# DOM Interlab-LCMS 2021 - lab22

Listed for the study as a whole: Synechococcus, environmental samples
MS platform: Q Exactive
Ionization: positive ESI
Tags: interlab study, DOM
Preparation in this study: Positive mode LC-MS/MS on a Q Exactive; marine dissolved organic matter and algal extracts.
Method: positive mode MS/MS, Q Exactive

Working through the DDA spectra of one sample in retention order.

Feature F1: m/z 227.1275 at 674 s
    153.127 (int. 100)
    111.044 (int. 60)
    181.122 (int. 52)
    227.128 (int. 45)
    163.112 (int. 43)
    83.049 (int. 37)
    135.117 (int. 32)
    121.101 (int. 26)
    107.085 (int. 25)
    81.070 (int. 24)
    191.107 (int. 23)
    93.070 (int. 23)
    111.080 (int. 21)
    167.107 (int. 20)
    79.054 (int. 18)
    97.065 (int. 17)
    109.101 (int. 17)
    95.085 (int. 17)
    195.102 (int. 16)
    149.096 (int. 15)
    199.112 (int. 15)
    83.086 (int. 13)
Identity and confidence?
Ion formula C12H19O4+; adduct and structure open. (p = 1.00).
Peak formulas, by exact mass: m/z 227.128 C12H19O4+ precursor | m/z 195.102 C11H15O3+ (loss of CH4O) | m/z 191.107 C12H15O2+ (loss of 2 H2O) | m/z 181.122 C11H17O2+ (loss of CH2O2) | m/z 167.107 C10H15O2+ (loss of C2H4O2) | m/z 163.112 C11H15O+ (loss of CH2O2 + H2O) | m/z 153.127 C10H17O+ (loss of C2H2O3) | m/z 149.096 C10H13O+ (loss of C2H6O3) | m/z 135.117 C10H15+ (loss of C2H4O4) | m/z 121.101 C9H13+ | m/z 111.080 C7H11O+ | m/z 111.044 C6H7O2+ | m/z 109.101 C8H13+ | m/z 107.085 C8H11+ | m/z 97.065 C6H9O+ | m/z 95.085 C7H11+ | m/z 93.070 C7H9+ | m/z 83.086 C6H11+ | m/z 83.049 C5H7O+ | m/z 81.070 C6H9+ | m/z 79.054 C6H7+

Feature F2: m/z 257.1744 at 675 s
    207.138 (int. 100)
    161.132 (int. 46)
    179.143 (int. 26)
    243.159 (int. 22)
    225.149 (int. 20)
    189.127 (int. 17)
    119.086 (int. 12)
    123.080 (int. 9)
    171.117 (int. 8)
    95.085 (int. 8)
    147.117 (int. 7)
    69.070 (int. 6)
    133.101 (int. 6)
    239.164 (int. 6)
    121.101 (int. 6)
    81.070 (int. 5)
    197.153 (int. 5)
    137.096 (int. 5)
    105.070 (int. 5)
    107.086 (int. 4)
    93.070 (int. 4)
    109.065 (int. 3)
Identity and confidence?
Ion C14H25O4+, likely [M+H]+ of C14H24O4; structure open. (p = 0.97).
Peak formulas, by exact mass: m/z 243.159 C13H23O4+ (loss of CH2) | m/z 239.164 C14H23O3+ (loss of H2O) | m/z 225.149 C13H21O3+ (loss of CH4O) | m/z 207.138 C13H19O2+ (loss of CH6O2) | m/z 197.153 C12H21O2+ (loss of C2H4O2) | m/z 189.127 C13H17O+ (loss of CH8O3) | m/z 179.143 C12H19O+ (loss of C2H6O3) | m/z 171.117 C13H15+ (loss of CH10O4) | m/z 161.132 C12H17+ (loss of C2H8O4) | m/z 147.117 C11H15+ | m/z 137.096 C9H13O+ | m/z 133.101 C10H13+ | m/z 123.080 C8H11O+ | m/z 121.101 C9H13+ | m/z 119.086 C9H11+ | m/z 107.086 C8H11+ | m/z 105.070 C8H9+ | m/z 95.085 C7H11+ | m/z 93.070 C7H9+ | m/z 81.070 C6H9+ | m/z 69.070 C5H9+

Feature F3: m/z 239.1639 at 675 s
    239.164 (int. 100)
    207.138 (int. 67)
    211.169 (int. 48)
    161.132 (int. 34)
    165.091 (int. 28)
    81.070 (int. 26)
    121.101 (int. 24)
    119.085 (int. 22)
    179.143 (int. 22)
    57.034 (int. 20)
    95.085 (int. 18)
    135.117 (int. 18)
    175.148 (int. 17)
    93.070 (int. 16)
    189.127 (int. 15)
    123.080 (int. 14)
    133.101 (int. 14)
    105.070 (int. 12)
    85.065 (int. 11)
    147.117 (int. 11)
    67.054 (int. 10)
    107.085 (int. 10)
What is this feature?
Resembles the [M+H]+ spectrum of Methyl jasmonate (CCC=CCC1C(=O)CCC1CC(=O)OC, m/z 225.1485); the precursor differs by +CH2. 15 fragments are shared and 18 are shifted. So [M+H]+ of C14H22O3. The formula is firmer than the structure.
Peak formulas, by exact mass: m/z 239.164 C14H23O3+ precursor | m/z 207.138 C13H19O2+ (loss of CH4O) | m/z 189.127 C13H17O+ (loss of CH6O2) | m/z 179.143 C12H19O+ (loss of C2H4O2) | m/z 175.148 C13H19+ (loss of CH2O2 + H2O) | m/z 165.091 C10H13O2+ (loss of C4H10O) | m/z 161.132 C12H17+ (loss of C2H6O3) | m/z 147.117 C11H15+ (loss of C3H8O3) | m/z 135.117 C10H15+ | m/z 133.101 C10H13+ | m/z 123.080 C8H11O+ | m/z 121.101 C9H13+ | m/z 119.085 C9H11+ | m/z 107.085 C8H11+ | m/z 105.070 C8H9+ | m/z 95.085 C7H11+ | m/z 93.070 C7H9+ | m/z 85.065 C5H9O+ | m/z 81.070 C6H9+ | m/z 67.054 C5H7+ | m/z 57.034 C3H5O+

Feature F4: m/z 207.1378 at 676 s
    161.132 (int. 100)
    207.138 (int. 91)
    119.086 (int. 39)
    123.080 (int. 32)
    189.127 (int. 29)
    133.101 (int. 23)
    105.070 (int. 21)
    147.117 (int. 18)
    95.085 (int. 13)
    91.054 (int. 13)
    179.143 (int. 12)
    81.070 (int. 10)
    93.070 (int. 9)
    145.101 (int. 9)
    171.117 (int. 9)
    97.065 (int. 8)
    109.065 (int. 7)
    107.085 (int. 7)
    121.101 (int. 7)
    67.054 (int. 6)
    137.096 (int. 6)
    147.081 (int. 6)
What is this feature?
Ion formula C13H19O2+; adduct and structure open. (p = 1.00) Co-elutes with F2, which gives this ion as a fragment: possibly formed in the source.
Peak formulas, by exact mass: m/z 207.138 C13H19O2+ precursor | m/z 189.127 C13H17O+ (loss of H2O) | m/z 179.143 C12H19O+ (loss of CO) | m/z 171.117 C13H15+ (loss of 2 H2O) | m/z 161.132 C12H17+ (loss of CH2O2) | m/z 147.117 C11H15+ (loss of C2H4O2) | m/z 147.081 C10H11O+ (loss of C3H8O) | m/z 145.101 C11H13+ (loss of C2H6O2) | m/z 137.096 C9H13O+ (loss of C4H6O) | m/z 133.101 C10H13+ (loss of C3H6O2) | m/z 123.080 C8H11O+ (loss of C5H8O) | m/z 121.101 C9H13+ (loss of C4H6O2) | m/z 119.086 C9H11+ (loss of C4H8O2) | m/z 109.065 C7H9O+ (loss of C6H10O) | m/z 107.085 C8H11+ | m/z 105.070 C8H9+ | m/z 97.065 C6H9O+ | m/z 95.085 C7H11+ | m/z 93.070 C7H9+ | m/z 91.054 C7H7+ | m/z 81.070 C6H9+ | m/z 67.054 C5H7+

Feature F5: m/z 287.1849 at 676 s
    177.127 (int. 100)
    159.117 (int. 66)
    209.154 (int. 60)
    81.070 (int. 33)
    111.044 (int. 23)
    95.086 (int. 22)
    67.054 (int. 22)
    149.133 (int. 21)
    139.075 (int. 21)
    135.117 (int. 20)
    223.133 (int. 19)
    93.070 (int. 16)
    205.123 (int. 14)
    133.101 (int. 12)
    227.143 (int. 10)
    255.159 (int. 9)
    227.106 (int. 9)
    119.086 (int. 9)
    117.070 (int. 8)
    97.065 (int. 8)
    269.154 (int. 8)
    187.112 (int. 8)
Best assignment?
Ion C15H27O5+, likely [M+H]+ of C15H26O5; structure open. (p = 0.94).
Peak formulas, by exact mass: m/z 255.159 C14H23O4+ (loss of CH4O) | m/z 223.133 C13H19O3+ (loss of C2H8O2) | m/z 209.154 C13H21O2+ (loss of C2H6O3) | m/z 205.123 C13H17O2+ (loss of C2H10O3) | m/z 187.112 C13H15O+ | m/z 177.127 C12H17O+ | m/z 159.117 C12H15+ | m/z 149.133 C11H17+ | m/z 139.075 C8H11O2+ | m/z 135.117 C10H15+ | m/z 133.101 C10H13+ | m/z 119.086 C9H11+ | m/z 117.070 C9H9+ | m/z 111.044 C6H7O2+ | m/z 97.065 C6H9O+ | m/z 95.086 C7H11+ | m/z 93.070 C7H9+ | m/z 81.070 C6H9+ | m/z 67.054 C5H7+

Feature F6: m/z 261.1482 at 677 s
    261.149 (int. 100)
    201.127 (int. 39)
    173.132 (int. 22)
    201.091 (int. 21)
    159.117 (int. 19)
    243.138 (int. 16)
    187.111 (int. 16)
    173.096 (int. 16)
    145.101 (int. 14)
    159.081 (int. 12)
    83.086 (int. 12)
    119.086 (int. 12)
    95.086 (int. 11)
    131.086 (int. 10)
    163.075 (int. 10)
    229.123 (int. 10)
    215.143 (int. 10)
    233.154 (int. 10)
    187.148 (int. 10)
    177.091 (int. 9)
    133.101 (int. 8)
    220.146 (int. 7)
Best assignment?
Ion formula C16H21O3+; adduct and structure open. (p = 1.00).
Peak formulas, by exact mass: m/z 261.149 C16H21O3+ precursor | m/z 243.138 C16H19O2+ (loss of H2O) | m/z 233.154 C15H21O2+ (loss of CO) | m/z 229.123 C15H17O2+ (loss of CH4O) | m/z 220.146 C14H20O2+• | m/z 215.143 C15H19O+ (loss of CH2O2) | m/z 201.127 C14H17O+ (loss of C2H4O2) | m/z 201.091 C13H13O2+ (loss of C3H8O) | m/z 187.148 C14H19+ (loss of C2H2O3) | m/z 187.111 C13H15O+ (loss of C3H6O2) | m/z 177.091 C11H13O2+ (loss of C5H8O) | m/z 173.132 C13H17+ (loss of C3H4O3) | m/z 173.096 C12H13O+ (loss of C4H8O2) | m/z 163.075 C10H11O2+ (loss of C6H10O) | m/z 159.117 C12H15+ | m/z 159.081 C11H11O+ | m/z 145.101 C11H13+ | m/z 133.101 C10H13+ | m/z 131.086 C10H11+ | m/z 119.086 C9H11+ | m/z 95.086 C7H11+ | m/z 83.086 C6H11+

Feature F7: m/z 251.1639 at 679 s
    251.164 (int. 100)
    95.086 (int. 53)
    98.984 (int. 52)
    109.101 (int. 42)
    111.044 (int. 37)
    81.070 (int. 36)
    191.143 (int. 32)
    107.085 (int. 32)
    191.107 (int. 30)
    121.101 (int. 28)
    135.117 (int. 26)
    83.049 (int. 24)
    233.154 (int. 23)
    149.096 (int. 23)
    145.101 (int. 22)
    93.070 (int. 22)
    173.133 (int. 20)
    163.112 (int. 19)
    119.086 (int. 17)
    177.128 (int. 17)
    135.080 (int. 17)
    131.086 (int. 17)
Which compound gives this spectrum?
Ion formula C15H23O3+; adduct and structure open. (p = 1.00).
Peak formulas, by exact mass: m/z 251.164 C15H23O3+ precursor | m/z 233.154 C15H21O2+ (loss of H2O) | m/z 191.143 C13H19O+ (loss of C2H4O2) | m/z 191.107 C12H15O2+ (loss of C3H8O) | m/z 177.128 C12H17O+ (loss of C3H6O2) | m/z 173.133 C13H17+ (loss of C2H6O3) | m/z 163.112 C11H15O+ (loss of C4H8O2) | m/z 149.096 C10H13O+ | m/z 145.101 C11H13+ | m/z 135.117 C10H15+ | m/z 135.080 C9H11O+ | m/z 131.086 C10H11+ | m/z 121.101 C9H13+ | m/z 119.086 C9H11+ | m/z 111.044 C6H7O2+ | m/z 109.101 C8H13+ | m/z 107.085 C8H11+ | m/z 95.086 C7H11+ | m/z 93.070 C7H9+ | m/z 83.049 C5H7O+ | m/z 81.070 C6H9+

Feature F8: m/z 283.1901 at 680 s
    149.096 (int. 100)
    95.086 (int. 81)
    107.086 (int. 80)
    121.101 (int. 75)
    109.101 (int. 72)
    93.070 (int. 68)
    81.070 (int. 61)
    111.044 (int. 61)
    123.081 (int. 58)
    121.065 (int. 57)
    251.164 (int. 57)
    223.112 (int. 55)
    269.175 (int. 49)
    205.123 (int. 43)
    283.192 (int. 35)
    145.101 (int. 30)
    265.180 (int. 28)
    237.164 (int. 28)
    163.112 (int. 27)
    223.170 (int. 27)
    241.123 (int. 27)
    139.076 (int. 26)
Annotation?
Ion C16H27O4+, likely [M+H]+ of C16H26O4; structure open. (p = 0.85).
Peak formulas, by exact mass: m/z 283.192 C16H27O4+ precursor | m/z 269.175 C15H25O4+ (loss of CH2) | m/z 265.180 C16H25O3+ (loss of H2O) | m/z 251.164 C15H23O3+ (loss of CH4O) | m/z 223.170 C14H23O2+ (loss of C2H4O2) | m/z 205.123 C13H17O2+ (loss of C3H10O2) | m/z 163.112 C11H15O+ | m/z 149.096 C10H13O+ | m/z 145.101 C11H13+ | m/z 139.076 C8H11O2+ | m/z 123.081 C8H11O+ | m/z 121.101 C9H13+ | m/z 121.065 C8H9O+ | m/z 111.044 C6H7O2+ | m/z 109.101 C8H13+ | m/z 107.086 C8H11+ | m/z 95.086 C7H11+ | m/z 93.070 C7H9+ | m/z 81.070 C6H9+

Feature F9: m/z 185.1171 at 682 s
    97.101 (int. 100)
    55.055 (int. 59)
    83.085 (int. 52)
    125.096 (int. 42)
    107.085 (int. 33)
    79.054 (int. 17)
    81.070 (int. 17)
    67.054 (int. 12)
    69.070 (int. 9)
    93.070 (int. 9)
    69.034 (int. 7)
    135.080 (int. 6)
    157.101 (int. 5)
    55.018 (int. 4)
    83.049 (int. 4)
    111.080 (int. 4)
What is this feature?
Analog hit: Azelaic acid | O=C(O)CCCCCCCC(=O)O | [M+H-H2O]+ | delta +14.0157 | +CH2. 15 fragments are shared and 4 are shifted. That gives C10H17O3+. Most simply one more CH2 (methylated form or homolog), position undetermined.
Peak formulas, by exact mass: m/z 135.080 C9H11O+ (loss of CH6O2) | m/z 125.096 C8H13O+ (loss of C2H4O2) | m/z 111.080 C7H11O+ (loss of C3H6O2) | m/z 107.085 C8H11+ (loss of C2H6O3) | m/z 97.101 C7H13+ (loss of C3H4O3) | m/z 93.070 C7H9+ (loss of C3H8O3) | m/z 83.085 C6H11+ | m/z 83.049 C5H7O+ | m/z 81.070 C6H9+ | m/z 79.054 C6H7+ | m/z 69.070 C5H9+ | m/z 69.034 C4H5O+ | m/z 67.054 C5H7+ | m/z 55.055 C4H7+ | m/z 55.018 C3H3O+

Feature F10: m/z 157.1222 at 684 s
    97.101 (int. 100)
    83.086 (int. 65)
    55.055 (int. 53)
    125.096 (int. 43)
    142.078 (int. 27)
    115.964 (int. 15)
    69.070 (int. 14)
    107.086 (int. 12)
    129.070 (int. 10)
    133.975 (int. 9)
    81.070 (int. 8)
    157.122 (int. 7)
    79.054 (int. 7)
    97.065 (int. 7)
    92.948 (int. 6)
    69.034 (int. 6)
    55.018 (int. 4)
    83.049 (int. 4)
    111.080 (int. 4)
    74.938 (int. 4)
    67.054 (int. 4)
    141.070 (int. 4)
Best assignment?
Ion formula C9H17O2+; adduct and structure open. (p = 1.00).
Peak formulas, by exact mass: m/z 157.122 C9H17O2+ precursor | m/z 125.096 C8H13O+ (loss of CH4O) | m/z 111.080 C7H11O+ (loss of C2H6O) | m/z 107.086 C8H11+ (loss of CH6O2) | m/z 97.101 C7H13+ (loss of C2H4O2) | m/z 97.065 C6H9O+ (loss of C3H8O) | m/z 83.086 C6H11+ (loss of C3H6O2) | m/z 83.049 C5H7O+ (loss of C4H10O) | m/z 81.070 C6H9+ (loss of C3H8O2) | m/z 79.054 C6H7+ (loss of C3H10O2) | m/z 69.070 C5H9+ (loss of C4H8O2) | m/z 69.034 C4H5O+ (loss of C5H12O) | m/z 55.055 C4H7+ | m/z 55.018 C3H3O+

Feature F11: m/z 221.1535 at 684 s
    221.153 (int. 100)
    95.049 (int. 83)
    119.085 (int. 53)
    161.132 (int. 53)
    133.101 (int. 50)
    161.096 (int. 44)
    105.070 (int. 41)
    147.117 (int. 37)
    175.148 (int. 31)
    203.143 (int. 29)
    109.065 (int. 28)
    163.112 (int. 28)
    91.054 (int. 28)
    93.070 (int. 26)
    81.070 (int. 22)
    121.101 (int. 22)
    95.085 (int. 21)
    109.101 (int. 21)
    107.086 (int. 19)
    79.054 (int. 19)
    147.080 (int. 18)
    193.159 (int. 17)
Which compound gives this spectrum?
Ion formula C14H21O2+; adduct and structure open. (p = 1.00).
Peak formulas, by exact mass: m/z 221.153 C14H21O2+ precursor | m/z 203.143 C14H19O+ (loss of H2O) | m/z 193.159 C13H21O+ (loss of CO) | m/z 175.148 C13H19+ (loss of CH2O2) | m/z 163.112 C11H15O+ (loss of C3H6O) | m/z 161.132 C12H17+ (loss of C2H4O2) | m/z 161.096 C11H13O+ (loss of C3H8O) | m/z 147.117 C11H15+ (loss of C3H6O2) | m/z 147.080 C10H11O+ (loss of C4H10O) | m/z 133.101 C10H13+ (loss of C4H8O2) | m/z 121.101 C9H13+ | m/z 119.085 C9H11+ | m/z 109.101 C8H13+ | m/z 109.065 C7H9O+ | m/z 107.086 C8H11+ | m/z 105.070 C8H9+ | m/z 95.085 C7H11+ | m/z 95.049 C6H7O+ | m/z 93.070 C7H9+ | m/z 91.054 C7H7+ | m/z 81.070 C6H9+ | m/z 79.054 C6H7+

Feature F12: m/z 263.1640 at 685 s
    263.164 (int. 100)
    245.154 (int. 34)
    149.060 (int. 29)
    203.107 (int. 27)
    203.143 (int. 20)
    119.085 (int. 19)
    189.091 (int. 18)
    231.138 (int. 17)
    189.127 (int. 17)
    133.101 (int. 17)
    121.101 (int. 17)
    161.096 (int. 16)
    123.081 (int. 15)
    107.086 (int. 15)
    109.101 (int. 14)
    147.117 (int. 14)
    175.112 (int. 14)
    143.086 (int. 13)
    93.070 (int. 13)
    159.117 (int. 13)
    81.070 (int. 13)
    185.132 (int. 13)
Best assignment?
Ion formula C16H23O3+; adduct and structure open. (p = 1.00).
Peak formulas, by exact mass: m/z 263.164 C16H23O3+ precursor | m/z 245.154 C16H21O2+ (loss of H2O) | m/z 231.138 C15H19O2+ (loss of CH4O) | m/z 203.143 C14H19O+ (loss of C2H4O2) | m/z 203.107 C13H15O2+ (loss of C3H8O) | m/z 189.127 C13H17O+ (loss of C3H6O2) | m/z 189.091 C12H13O2+ (loss of C4H10O) | m/z 185.132 C14H17+ (loss of C2H6O3) | m/z 175.112 C12H15O+ (loss of C4H8O2) | m/z 161.096 C11H13O+ | m/z 159.117 C12H15+ | m/z 149.060 C9H9O2+ | m/z 147.117 C11H15+ | m/z 143.086 C11H11+ | m/z 133.101 C10H13+ | m/z 123.081 C8H11O+ | m/z 121.101 C9H13+ | m/z 119.085 C9H11+ | m/z 109.101 C8H13+ | m/z 107.086 C8H11+ | m/z 93.070 C7H9+ | m/z 81.070 C6H9+
Ranked candidates for C16H24O4 [M+H-H2O]+: CC1CCCC=CC2CC(O)CC2C(O)C=CC(=O)O1: 44% | something else: 56%

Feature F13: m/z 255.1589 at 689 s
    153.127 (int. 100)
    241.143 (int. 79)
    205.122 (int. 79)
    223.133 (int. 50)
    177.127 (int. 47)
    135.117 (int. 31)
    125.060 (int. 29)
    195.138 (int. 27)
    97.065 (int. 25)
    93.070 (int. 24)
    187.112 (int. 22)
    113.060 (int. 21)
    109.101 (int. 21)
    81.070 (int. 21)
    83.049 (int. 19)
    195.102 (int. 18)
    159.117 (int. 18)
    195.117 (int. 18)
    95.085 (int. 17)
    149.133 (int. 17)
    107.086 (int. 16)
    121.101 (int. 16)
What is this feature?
Ion formula C14H23O4+; adduct and structure open. (p = 1.00).
Peak formulas, by exact mass: m/z 241.143 C13H21O4+ (loss of CH2) | m/z 223.133 C13H19O3+ (loss of CH4O) | m/z 205.122 C13H17O2+ (loss of CH6O2) | m/z 195.138 C12H19O2+ (loss of C2H4O2) | m/z 195.102 C11H15O3+ (loss of C3H8O) | m/z 187.112 C13H15O+ (loss of CH8O3) | m/z 177.127 C12H17O+ (loss of C2H6O3) | m/z 159.117 C12H15+ (loss of C2H8O4) | m/z 153.127 C10H17O+ | m/z 149.133 C11H17+ | m/z 135.117 C10H15+ | m/z 125.060 C7H9O2+ | m/z 121.101 C9H13+ | m/z 113.060 C6H9O2+ | m/z 109.101 C8H13+ | m/z 107.086 C8H11+ | m/z 97.065 C6H9O+ | m/z 95.085 C7H11+ | m/z 93.070 C7H9+ | m/z 83.049 C5H7O+ | m/z 81.070 C6H9+

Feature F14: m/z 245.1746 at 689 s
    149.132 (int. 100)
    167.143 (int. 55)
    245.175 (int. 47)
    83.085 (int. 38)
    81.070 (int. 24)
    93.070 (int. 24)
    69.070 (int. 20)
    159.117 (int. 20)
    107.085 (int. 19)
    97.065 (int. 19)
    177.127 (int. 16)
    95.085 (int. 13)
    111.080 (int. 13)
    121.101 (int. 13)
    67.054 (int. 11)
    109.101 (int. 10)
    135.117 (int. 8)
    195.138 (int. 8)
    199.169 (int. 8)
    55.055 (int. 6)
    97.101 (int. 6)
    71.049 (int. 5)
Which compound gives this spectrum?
Ion C13H25O4+, likely [M+H]+ of C13H24O4; structure open. (p = 0.98).
Peak formulas, by exact mass: m/z 245.175 C13H25O4+ precursor | m/z 199.169 C12H23O2+ (loss of CH2O2) | m/z 195.138 C12H19O2+ (loss of CH6O2) | m/z 177.127 C12H17O+ (loss of CH8O3) | m/z 167.143 C11H19O+ (loss of C2H6O3) | m/z 159.117 C12H15+ (loss of CH10O4) | m/z 149.132 C11H17+ (loss of C2H8O4) | m/z 135.117 C10H15+ | m/z 121.101 C9H13+ | m/z 111.080 C7H11O+ | m/z 109.101 C8H13+ | m/z 107.085 C8H11+ | m/z 97.101 C7H13+ | m/z 97.065 C6H9O+ | m/z 95.085 C7H11+ | m/z 93.070 C7H9+ | m/z 83.085 C6H11+ | m/z 81.070 C6H9+ | m/z 71.049 C4H7O+ | m/z 69.070 C5H9+ | m/z 67.054 C5H7+ | m/z 55.055 C4H7+
Ranked candidates for C13H24O4 [M+H]+: 12-methoxy-12-oxododecanoic acid, COC(=O)CCCCCCCCCCC(=O)O: 8% | Brassylic acid, O=C(O)CCCCCCCCCCCC(=O)O: 3% | something else: 89%

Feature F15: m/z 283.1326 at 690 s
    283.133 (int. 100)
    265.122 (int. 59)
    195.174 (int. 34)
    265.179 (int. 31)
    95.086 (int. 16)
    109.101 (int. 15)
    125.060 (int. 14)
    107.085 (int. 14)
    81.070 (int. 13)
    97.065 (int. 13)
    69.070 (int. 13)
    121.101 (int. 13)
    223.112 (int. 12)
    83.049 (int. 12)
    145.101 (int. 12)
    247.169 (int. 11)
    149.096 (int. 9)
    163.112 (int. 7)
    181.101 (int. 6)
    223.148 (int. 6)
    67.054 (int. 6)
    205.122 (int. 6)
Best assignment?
Ion formula C18H19O3+; adduct and structure open. (p = 0.95).
Peak formulas, by exact mass: m/z 283.133 C18H19O3+ precursor | m/z 265.122 C18H17O2+ (loss of H2O) | m/z 223.112 C16H15O+ (loss of C2H4O2) | m/z 181.101 C14H13+ | m/z 163.112 C11H15O+ | m/z 149.096 C10H13O+ | m/z 145.101 C11H13+ | m/z 125.060 C7H9O2+ | m/z 121.101 C9H13+ | m/z 109.101 C8H13+ | m/z 107.085 C8H11+ | m/z 97.065 C6H9O+ | m/z 95.086 C7H11+ | m/z 83.049 C5H7O+ | m/z 81.070 C6H9+ | m/z 69.070 C5H9+ | m/z 67.054 C5H7+

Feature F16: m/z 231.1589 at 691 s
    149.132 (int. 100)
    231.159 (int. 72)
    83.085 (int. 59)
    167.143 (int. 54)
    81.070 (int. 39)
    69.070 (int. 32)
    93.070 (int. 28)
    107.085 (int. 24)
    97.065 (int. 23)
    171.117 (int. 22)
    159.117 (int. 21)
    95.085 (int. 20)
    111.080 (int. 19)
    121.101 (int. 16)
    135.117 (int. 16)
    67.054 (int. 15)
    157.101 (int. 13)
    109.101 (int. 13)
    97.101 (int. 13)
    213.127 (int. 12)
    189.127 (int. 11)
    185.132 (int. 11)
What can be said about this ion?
Dodecanedioic acid, C12H22O4, [M+H]+, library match (level 2). SMILES O=C(O)CCCCCCCCCCC(=O)O Chain, branch and double-bond positions are not determined. Compound class: Fatty Acyls.
Peak formulas, by exact mass: m/z 231.159 C12H23O4+ precursor | m/z 167.143 C11H19O+ (loss of CH2O2 + H2O) | m/z 159.117 C12H15+ (loss of H8O4) | m/z 149.132 C11H17+ (loss of CH6O4) | m/z 135.117 C10H15+ (loss of C2H8O4) | m/z 121.101 C9H13+ | m/z 111.080 C7H11O+ | m/z 109.101 C8H13+ | m/z 107.085 C8H11+ | m/z 97.101 C7H13+ | m/z 97.065 C6H9O+ | m/z 95.085 C7H11+ | m/z 93.070 C7H9+ | m/z 83.085 C6H11+ | m/z 81.070 C6H9+ | m/z 69.070 C5H9+ | m/z 67.054 C5H7+

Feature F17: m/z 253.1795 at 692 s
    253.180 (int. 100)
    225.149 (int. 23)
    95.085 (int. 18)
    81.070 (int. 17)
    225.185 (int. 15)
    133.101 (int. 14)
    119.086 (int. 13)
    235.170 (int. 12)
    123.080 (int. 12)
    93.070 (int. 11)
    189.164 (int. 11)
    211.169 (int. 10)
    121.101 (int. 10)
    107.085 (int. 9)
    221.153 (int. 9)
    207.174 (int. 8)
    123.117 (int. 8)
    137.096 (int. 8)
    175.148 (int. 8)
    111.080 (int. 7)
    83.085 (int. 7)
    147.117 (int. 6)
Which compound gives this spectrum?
Ion formula C15H25O3+; adduct and structure open. (p = 1.00).
Peak formulas, by exact mass: m/z 253.180 C15H25O3+ precursor | m/z 235.170 C15H23O2+ (loss of H2O) | m/z 225.185 C14H25O2+ (loss of CO) | m/z 225.149 C13H21O3+ (loss of C2H4) | m/z 221.153 C14H21O2+ (loss of CH4O) | m/z 211.169 C13H23O2+ (loss of C2H2O) | m/z 207.174 C14H23O+ (loss of CH2O2) | m/z 189.164 C14H21+ (loss of CH2O2 + H2O) | m/z 175.148 C13H19+ (loss of C2H6O3) | m/z 147.117 C11H15+ | m/z 137.096 C9H13O+ | m/z 133.101 C10H13+ | m/z 123.117 C9H15+ | m/z 123.080 C8H11O+ | m/z 121.101 C9H13+ | m/z 119.086 C9H11+ | m/z 111.080 C7H11O+ | m/z 107.085 C8H11+ | m/z 95.085 C7H11+ | m/z 93.070 C7H9+ | m/z 83.085 C6H11+ | m/z 81.070 C6H9+

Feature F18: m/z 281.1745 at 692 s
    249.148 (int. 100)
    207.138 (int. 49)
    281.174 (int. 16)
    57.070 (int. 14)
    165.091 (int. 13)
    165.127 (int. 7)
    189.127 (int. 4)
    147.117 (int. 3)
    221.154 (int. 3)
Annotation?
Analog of Methyl jasmonate (CCC=CCC1C(=O)CCC1CC(=O)OC); mass difference +56.0262, +C3H4O. 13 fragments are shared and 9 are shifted. That gives C16H24O4 ([M+H]+). The scaffold is a hypothesis.
Peak formulas, by exact mass: m/z 281.174 C16H25O4+ precursor | m/z 249.148 C15H21O3+ (loss of CH4O) | m/z 221.154 C14H21O2+ (loss of C2H4O2) | m/z 207.138 C13H19O2+ (loss of C3H6O2) | m/z 189.127 C13H17O+ (loss of C3H8O3) | m/z 165.127 C11H17O+ | m/z 165.091 C10H13O2+ | m/z 147.117 C11H15+ | m/z 57.070 C4H9+

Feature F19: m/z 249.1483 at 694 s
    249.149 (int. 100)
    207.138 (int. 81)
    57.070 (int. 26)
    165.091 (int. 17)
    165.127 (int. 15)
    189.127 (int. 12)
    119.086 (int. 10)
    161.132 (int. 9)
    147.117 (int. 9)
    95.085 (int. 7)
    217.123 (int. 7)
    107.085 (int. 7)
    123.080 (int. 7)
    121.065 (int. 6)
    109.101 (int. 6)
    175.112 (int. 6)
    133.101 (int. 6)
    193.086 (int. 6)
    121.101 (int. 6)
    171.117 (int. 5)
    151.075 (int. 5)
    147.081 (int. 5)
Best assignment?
Ion formula C15H21O3+; adduct and structure open. (p = 1.00) May be an in-source fragment of F18.
Peak formulas, by exact mass: m/z 249.149 C15H21O3+ precursor | m/z 217.123 C14H17O2+ (loss of CH4O) | m/z 207.138 C13H19O2+ (loss of C2H2O) | m/z 193.086 C11H13O3+ (loss of C4H8) | m/z 189.127 C13H17O+ (loss of C2H4O2) | m/z 175.112 C12H15O+ (loss of C3H6O2) | m/z 171.117 C13H15+ (loss of C2H6O3) | m/z 165.127 C11H17O+ (loss of C4H4O2) | m/z 165.091 C10H13O2+ (loss of C5H8O) | m/z 161.132 C12H17+ (loss of C3H4O3) | m/z 151.075 C9H11O2+ (loss of C6H10O) | m/z 147.117 C11H15+ | m/z 147.081 C10H11O+ | m/z 133.101 C10H13+ | m/z 123.080 C8H11O+ | m/z 121.101 C9H13+ | m/z 121.065 C8H9O+ | m/z 119.086 C9H11+ | m/z 109.101 C8H13+ | m/z 107.085 C8H11+ | m/z 95.085 C7H11+ | m/z 57.070 C4H9+

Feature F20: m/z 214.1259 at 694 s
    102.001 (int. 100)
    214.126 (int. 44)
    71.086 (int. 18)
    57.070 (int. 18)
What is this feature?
[M+H]+ of C11H19NOS: Octhilinone, CCCCCCCCn1sccc1=O. (p = 0.97).
Peak formulas, by exact mass: m/z 214.126 C11H20NOS+ precursor | m/z 102.001 C3H4NOS+ | m/z 71.086 C5H11+ | m/z 57.070 C4H9+
Ranked candidates for C11H19NOS [M+H]+: Octhilinone, CCCCCCCCn1sccc1=O: 97% | something else: 3%

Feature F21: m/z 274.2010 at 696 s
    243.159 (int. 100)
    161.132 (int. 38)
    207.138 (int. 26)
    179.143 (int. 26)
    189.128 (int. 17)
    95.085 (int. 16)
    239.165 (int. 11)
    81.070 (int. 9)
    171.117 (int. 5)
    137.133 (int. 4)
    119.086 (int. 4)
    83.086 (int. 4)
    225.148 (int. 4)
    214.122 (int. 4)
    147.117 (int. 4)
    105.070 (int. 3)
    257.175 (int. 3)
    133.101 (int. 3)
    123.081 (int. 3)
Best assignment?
Ion formula C14H28NO4+; adduct and structure open. (p = 1.00).
Peak formulas, by exact mass: m/z 243.159 C13H23O4+ (loss of CH5N) | m/z 239.165 C14H23O3+ (loss of H2O + NH3) | m/z 207.138 C13H19O2+ (loss of CH9NO2) | m/z 189.128 C13H17O+ (loss of CH11NO3) | m/z 179.143 C12H19O+ (loss of C2H9NO3) | m/z 171.117 C13H15+ | m/z 161.132 C12H17+ | m/z 137.133 C10H17+ | m/z 95.085 C7H11+ | m/z 81.070 C6H9+

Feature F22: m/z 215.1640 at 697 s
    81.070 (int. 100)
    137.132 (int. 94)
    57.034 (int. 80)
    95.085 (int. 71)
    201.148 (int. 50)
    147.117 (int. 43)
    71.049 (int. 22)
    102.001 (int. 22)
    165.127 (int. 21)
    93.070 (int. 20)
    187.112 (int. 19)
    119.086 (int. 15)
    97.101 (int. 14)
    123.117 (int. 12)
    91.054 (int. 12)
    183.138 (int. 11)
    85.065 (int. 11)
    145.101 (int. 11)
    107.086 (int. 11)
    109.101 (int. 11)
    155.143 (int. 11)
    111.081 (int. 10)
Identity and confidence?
Ion C12H23O3+, likely [M+H]+ of C12H22O3; structure open. (p = 0.99).
Peak formulas, by exact mass: m/z 201.148 C11H21O3+ (loss of CH2) | m/z 183.138 C11H19O2+ (loss of CH4O) | m/z 165.127 C11H17O+ (loss of CH6O2) | m/z 155.143 C10H19O+ (loss of C2H4O2) | m/z 147.117 C11H15+ (loss of CH8O3) | m/z 145.101 C11H13+ (loss of CH10O3) | m/z 137.132 C10H17+ (loss of C2H6O3) | m/z 123.117 C9H15+ (loss of C3H8O3) | m/z 119.086 C9H11+ (loss of C3H12O3) | m/z 111.081 C7H11O+ | m/z 109.101 C8H13+ | m/z 107.086 C8H11+ | m/z 97.101 C7H13+ | m/z 95.085 C7H11+ | m/z 93.070 C7H9+ | m/z 91.054 C7H7+ | m/z 85.065 C5H9O+ | m/z 81.070 C6H9+ | m/z 71.049 C4H7O+ | m/z 57.034 C3H5O+

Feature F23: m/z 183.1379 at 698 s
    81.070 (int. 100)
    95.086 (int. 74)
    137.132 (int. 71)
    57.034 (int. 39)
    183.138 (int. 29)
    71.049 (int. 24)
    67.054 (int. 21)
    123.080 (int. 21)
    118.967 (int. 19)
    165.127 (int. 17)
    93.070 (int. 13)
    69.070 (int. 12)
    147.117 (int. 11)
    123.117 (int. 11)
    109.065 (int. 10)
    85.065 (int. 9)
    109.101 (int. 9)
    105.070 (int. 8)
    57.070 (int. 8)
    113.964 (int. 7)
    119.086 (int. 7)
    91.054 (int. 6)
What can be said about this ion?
Ion C11H19O2+, likely [M+H]+ of C11H18O2; structure open. (p = 0.87).
Peak formulas, by exact mass: m/z 183.138 C11H19O2+ precursor | m/z 165.127 C11H17O+ (loss of H2O) | m/z 147.117 C11H15+ (loss of 2 H2O) | m/z 137.132 C10H17+ (loss of CH2O2) | m/z 123.117 C9H15+ (loss of C2H4O2) | m/z 123.080 C8H11O+ (loss of C3H8O) | m/z 119.086 C9H11+ (loss of C2H8O2) | m/z 109.101 C8H13+ (loss of C3H6O2) | m/z 109.065 C7H9O+ (loss of C4H10O) | m/z 105.070 C8H9+ (loss of C3H10O2) | m/z 95.086 C7H11+ (loss of C4H8O2) | m/z 93.070 C7H9+ (loss of C4H10O2) | m/z 91.054 C7H7+ (loss of C4H12O2) | m/z 85.065 C5H9O+ (loss of C6H10O) | m/z 81.070 C6H9+ | m/z 71.049 C4H7O+ | m/z 69.070 C5H9+ | m/z 67.054 C5H7+ | m/z 57.070 C4H9+ | m/z 57.034 C3H5O+

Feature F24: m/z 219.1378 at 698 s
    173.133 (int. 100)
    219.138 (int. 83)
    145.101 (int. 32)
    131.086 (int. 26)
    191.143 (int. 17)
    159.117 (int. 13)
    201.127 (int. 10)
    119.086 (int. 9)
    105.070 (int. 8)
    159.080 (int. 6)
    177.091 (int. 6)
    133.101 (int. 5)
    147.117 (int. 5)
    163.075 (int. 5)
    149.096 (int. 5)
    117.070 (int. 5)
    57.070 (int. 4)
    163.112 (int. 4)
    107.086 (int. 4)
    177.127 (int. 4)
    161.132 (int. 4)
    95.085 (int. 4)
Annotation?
Ion formula C14H19O2+; adduct and structure open. (p = 1.00).
Peak formulas, by exact mass: m/z 219.138 C14H19O2+ precursor | m/z 201.127 C14H17O+ (loss of H2O) | m/z 191.143 C13H19O+ (loss of CO) | m/z 177.127 C12H17O+ (loss of C2H2O) | m/z 177.091 C11H13O2+ (loss of C3H6) | m/z 173.133 C13H17+ (loss of CH2O2) | m/z 163.112 C11H15O+ (loss of C3H4O) | m/z 163.075 C10H11O2+ (loss of C4H8) | m/z 161.132 C12H17+ (loss of C2H2O2) | m/z 159.117 C12H15+ (loss of C2H4O2) | m/z 159.080 C11H11O+ (loss of C3H8O) | m/z 149.096 C10H13O+ (loss of C4H6O) | m/z 147.117 C11H15+ (loss of C3H4O2) | m/z 145.101 C11H13+ (loss of C3H6O2) | m/z 133.101 C10H13+ (loss of C4H6O2) | m/z 131.086 C10H11+ (loss of C4H8O2) | m/z 119.086 C9H11+ | m/z 117.070 C9H9+ | m/z 107.086 C8H11+ | m/z 105.070 C8H9+ | m/z 95.085 C7H11+ | m/z 57.070 C4H9+

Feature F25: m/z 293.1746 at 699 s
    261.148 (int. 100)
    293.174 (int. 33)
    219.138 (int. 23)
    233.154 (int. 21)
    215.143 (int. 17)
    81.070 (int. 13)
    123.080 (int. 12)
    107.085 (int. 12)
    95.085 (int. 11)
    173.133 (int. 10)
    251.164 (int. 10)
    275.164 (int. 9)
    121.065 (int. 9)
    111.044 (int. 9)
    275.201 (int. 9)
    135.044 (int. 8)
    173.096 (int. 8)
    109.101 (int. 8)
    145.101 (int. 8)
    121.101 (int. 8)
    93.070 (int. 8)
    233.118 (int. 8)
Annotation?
Ion formula C17H25O4+; adduct and structure open. (p = 1.00).
Peak formulas, by exact mass: m/z 293.174 C17H25O4+ precursor | m/z 275.164 C17H23O3+ (loss of H2O) | m/z 261.148 C16H21O3+ (loss of CH4O) | m/z 251.164 C15H23O3+ (loss of C2H2O) | m/z 233.154 C15H21O2+ (loss of C2H4O2) | m/z 233.118 C14H17O3+ (loss of C3H8O) | m/z 219.138 C14H19O2+ (loss of C3H6O2) | m/z 215.143 C15H19O+ (loss of C2H6O3) | m/z 173.133 C13H17+ | m/z 173.096 C12H13O+ | m/z 145.101 C11H13+ | m/z 135.044 C8H7O2+ | m/z 123.080 C8H11O+ | m/z 121.101 C9H13+ | m/z 121.065 C8H9O+ | m/z 111.044 C6H7O2+ | m/z 109.101 C8H13+ | m/z 107.085 C8H11+ | m/z 95.085 C7H11+ | m/z 93.070 C7H9+ | m/z 81.070 C6H9+
